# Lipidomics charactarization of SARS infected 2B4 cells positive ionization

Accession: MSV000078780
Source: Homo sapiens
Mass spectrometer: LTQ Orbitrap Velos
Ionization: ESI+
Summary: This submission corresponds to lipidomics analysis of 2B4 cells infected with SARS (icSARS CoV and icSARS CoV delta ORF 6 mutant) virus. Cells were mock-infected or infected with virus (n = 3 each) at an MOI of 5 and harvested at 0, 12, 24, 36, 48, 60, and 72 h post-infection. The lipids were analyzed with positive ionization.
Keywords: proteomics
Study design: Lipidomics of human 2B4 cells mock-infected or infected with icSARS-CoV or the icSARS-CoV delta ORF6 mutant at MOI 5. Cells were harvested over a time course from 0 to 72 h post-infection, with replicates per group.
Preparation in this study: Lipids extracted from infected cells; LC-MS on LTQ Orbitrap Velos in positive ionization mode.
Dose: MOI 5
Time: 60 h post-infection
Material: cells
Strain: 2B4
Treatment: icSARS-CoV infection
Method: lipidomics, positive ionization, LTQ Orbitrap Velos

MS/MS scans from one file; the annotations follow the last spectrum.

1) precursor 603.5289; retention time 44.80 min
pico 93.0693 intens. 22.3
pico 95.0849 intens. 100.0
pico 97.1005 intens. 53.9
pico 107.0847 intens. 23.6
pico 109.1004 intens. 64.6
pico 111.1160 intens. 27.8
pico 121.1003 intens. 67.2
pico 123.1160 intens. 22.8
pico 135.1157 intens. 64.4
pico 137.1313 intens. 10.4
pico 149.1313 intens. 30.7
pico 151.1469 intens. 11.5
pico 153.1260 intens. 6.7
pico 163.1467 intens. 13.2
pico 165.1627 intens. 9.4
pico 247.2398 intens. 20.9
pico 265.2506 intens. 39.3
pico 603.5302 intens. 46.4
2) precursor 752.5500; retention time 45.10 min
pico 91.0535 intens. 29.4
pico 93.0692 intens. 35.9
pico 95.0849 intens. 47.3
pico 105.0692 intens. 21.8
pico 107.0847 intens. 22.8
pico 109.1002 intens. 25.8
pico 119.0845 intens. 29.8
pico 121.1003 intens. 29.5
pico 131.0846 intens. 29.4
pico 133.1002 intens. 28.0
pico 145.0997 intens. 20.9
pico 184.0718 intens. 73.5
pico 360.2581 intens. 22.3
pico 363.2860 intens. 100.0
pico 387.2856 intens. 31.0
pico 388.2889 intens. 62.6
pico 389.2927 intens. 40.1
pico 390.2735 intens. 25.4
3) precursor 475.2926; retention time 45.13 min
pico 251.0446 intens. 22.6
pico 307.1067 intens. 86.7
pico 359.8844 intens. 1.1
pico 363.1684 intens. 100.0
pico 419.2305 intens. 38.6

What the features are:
1 (603.5289): Likely formula C39H72O5 ([M+H-H2O]+, ion C39H71O4+). Estimated probability 0.96.
Annotated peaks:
- 93.0693 C7H9+
- 95.0849 C7H11+
- 97.1005 C7H13+
- 107.0847 C8H11+
- 109.1004 C8H13+
- 111.1160 C8H15+
- 121.1003 C9H13+
- 123.1160 C9H15+
- 135.1157 C10H15+
- 137.1313 C10H17+
- 149.1313 C11H17+
- 151.1469 C11H19+
- 153.1260 C10H17O+
- 163.1467 C12H19+
- 165.1627 C12H21+
- 247.2398 C18H31+
- 265.2506 C18H33O+
- 603.5302 C39H71O4+ precursor
2 (752.5500): Formula only (level 4): ion C43H79NO7P+; adduct uncertain.
Annotated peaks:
- 91.0535 C7H7+
- 93.0692 C7H9+
- 95.0849 C7H11+
- 105.0692 C8H9+
- 107.0847 C8H11+
- 109.1002 C8H13+
- 119.0845 C9H11+
- 121.1003 C9H13+
- 131.0846 C10H11+
- 133.1002 C10H13+
- 145.0997 C11H13+
- 184.0718 C5H15NO4P+
- 363.2860 C23H39O3+
- 387.2856 C25H39O3+
- 390.2735 C20H41NO4P+
3 (475.2926): Likely formula C28H43O4P ([M+H]+, ion C28H44O4P+). Class: Organic phosphoric acids and derivatives.
Chance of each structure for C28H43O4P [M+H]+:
- bis(2,4-ditert-butylphenyl) hydrogen phosphate, CC(C)(C)c1ccc(OP(=O)(O)Oc2ccc(C(C)(C)C)cc2C(C)(C)C)c(C(C)(C)C)c1 0.36
- none of these 0.64
Annotated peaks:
- 251.0446 C12H12O4P+
- 307.1067 C16H20O4P+
- 363.1684 C20H28O4P+
- 419.2305 C24H36O4P+
